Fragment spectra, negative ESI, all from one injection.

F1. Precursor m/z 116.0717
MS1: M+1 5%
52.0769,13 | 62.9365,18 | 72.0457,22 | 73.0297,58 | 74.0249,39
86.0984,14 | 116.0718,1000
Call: The ion is C5H10NO2-. (p = 0.97). RT = 537 s Collision energy 40.
Peak assignments: 116.0718 C5H10NO2- precursor; 74.0249 C2H4NO2- (loss of C3H6); 73.0297 C3H5O2- (loss of C2H5N); 72.0457 C3H6NO- (loss of C2H4O)

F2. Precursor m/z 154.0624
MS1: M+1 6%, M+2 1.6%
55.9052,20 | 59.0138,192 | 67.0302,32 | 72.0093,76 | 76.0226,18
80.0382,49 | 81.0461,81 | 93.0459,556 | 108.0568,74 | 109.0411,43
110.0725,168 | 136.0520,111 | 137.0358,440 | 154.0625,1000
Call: Level 2: histidine | C6H9N3O2 | [M-H]- | NC(Cc1cnc[nH]1)C(=O)O. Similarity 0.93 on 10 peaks. RT = 547 s Collision energy 40.
Peak assignments: 154.0625 C6H8N3O2- precursor; 137.0358 C6H5N2O2- (loss of NH3); 136.0520 C6H6N3O- (loss of H2O); 110.0725 C5H8N3- (loss of CO2); 109.0411 C5H5N2O- (loss of CH3NO); 108.0568 C5H6N3- (loss of CH2O2); 93.0459 C5H5N2- (loss of CH3NO2); 81.0461 C4H5N2- (piece *Cc1cnc[nH]1); 72.0093 C2H2NO2- (loss of C4H6N2); 67.0302 C3H3N2- (loss of C3H5NO2)

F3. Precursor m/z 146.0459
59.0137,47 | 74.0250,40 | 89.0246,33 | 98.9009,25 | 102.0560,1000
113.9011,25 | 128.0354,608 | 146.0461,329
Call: Best structure, with high confidence: glutamic acid, NC(CCC(=O)O)C(=O)O (C5H9NO4, [M-H]-). Class: Carboxylic acids and derivatives. (p = 0.95). RT = 547 s Collision energy 40.
Chance of each structure for C5H9NO4 [M-H]-: glutamic acid, NC(CCC(=O)O)C(=O)O (95%); not listed (5%)
Peak assignments: 146.0461 C5H8NO4- precursor; 128.0354 C5H6NO3- (loss of H2O); 102.0560 C4H8NO2- (loss of CO2); 59.0137 C2H3O2- acetate or sugar cross-ring ion

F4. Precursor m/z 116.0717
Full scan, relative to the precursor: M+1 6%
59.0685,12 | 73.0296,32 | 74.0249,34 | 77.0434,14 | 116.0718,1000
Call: The ion is C5H10NO2-. (p = 0.93). RT = 549 s Collision energy 40.
Peak assignments: 116.0718 C5H10NO2- precursor; 74.0249 C2H4NO2- (loss of C3H6); 73.0296 C3H5O2- (loss of C2H5N)

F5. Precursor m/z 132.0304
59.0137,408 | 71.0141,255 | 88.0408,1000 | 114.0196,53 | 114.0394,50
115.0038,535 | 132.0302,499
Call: Best structure, with high confidence: Aspartic acid, NC(CC(=O)O)C(=O)O (C4H7NO4, [M-H]-). Class: Carboxylic acids and derivatives. (p = 0.93). RT = 549 s Collision energy 40.
Chance of each structure for C4H7NO4 [M-H]-: Aspartic acid, NC(CC(=O)O)C(=O)O (93%); not listed (7%)
Peak assignments: 132.0302 C4H6NO4- precursor; 115.0038 C4H3O4- (loss of NH3); 114.0196 C4H4NO3- (loss of H2O); 88.0408 C3H6NO2- (loss of CO2); 71.0141 C3H3O2- (loss of CH3NO2); 59.0137 C2H3O2- acetate or sugar cross-ring ion

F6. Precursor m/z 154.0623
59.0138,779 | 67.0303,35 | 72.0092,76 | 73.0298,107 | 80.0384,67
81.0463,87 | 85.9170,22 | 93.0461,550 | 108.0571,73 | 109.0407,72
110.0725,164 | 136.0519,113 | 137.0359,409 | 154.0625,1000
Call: The ion is C6H8N3O2-. Class: Carboxylic acids and derivatives. (p = 1.00). RT = 559 s Collision energy 40.
Peak assignments: 154.0625 C6H8N3O2- precursor; 137.0359 C6H5N2O2- (loss of NH3); 136.0519 C6H6N3O- (loss of H2O); 110.0725 C5H8N3- (loss of CO2); 109.0407 C5H5N2O- (loss of CH3NO); 108.0571 C5H6N3- (loss of CH2O2); 93.0461 C5H5N2- (loss of CH3NO2); 81.0463 C4H5N2- (loss of C2H3NO2); 73.0298 C3H5O2- (loss of C3H3N3); 72.0092 C2H2NO2- (loss of C4H6N2); 67.0303 C3H3N2- (loss of C3H5NO2); 59.0138 C2H3O2- (loss of C4H5N3)

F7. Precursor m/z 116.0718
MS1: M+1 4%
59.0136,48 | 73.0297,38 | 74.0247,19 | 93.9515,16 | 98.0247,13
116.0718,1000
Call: The ion is C5H10NO2-. (p = 1.00). RT = 560 s Collision energy 40.
Peak assignments: 116.0718 C5H10NO2- precursor; 74.0247 C2H4NO2- (loss of C3H6); 73.0297 C3H5O2- (loss of C2H5N); 59.0136 C2H3O2- (loss of C3H7N)

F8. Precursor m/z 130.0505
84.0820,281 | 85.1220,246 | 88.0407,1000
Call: The ion is C5H8NO3-. (p = 0.92). RT = 567 s Collision energy 40.
Peak assignments: 88.0407 C3H6NO2- (loss of C2H2O)

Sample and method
Organism or sample type: Mus musculus
MS platform: Thermo Q Exactive Orbitrap
Material: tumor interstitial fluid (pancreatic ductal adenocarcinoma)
Treatment: vehicle (saline, oral gavage)
Time: 2 hours after treatment
Sample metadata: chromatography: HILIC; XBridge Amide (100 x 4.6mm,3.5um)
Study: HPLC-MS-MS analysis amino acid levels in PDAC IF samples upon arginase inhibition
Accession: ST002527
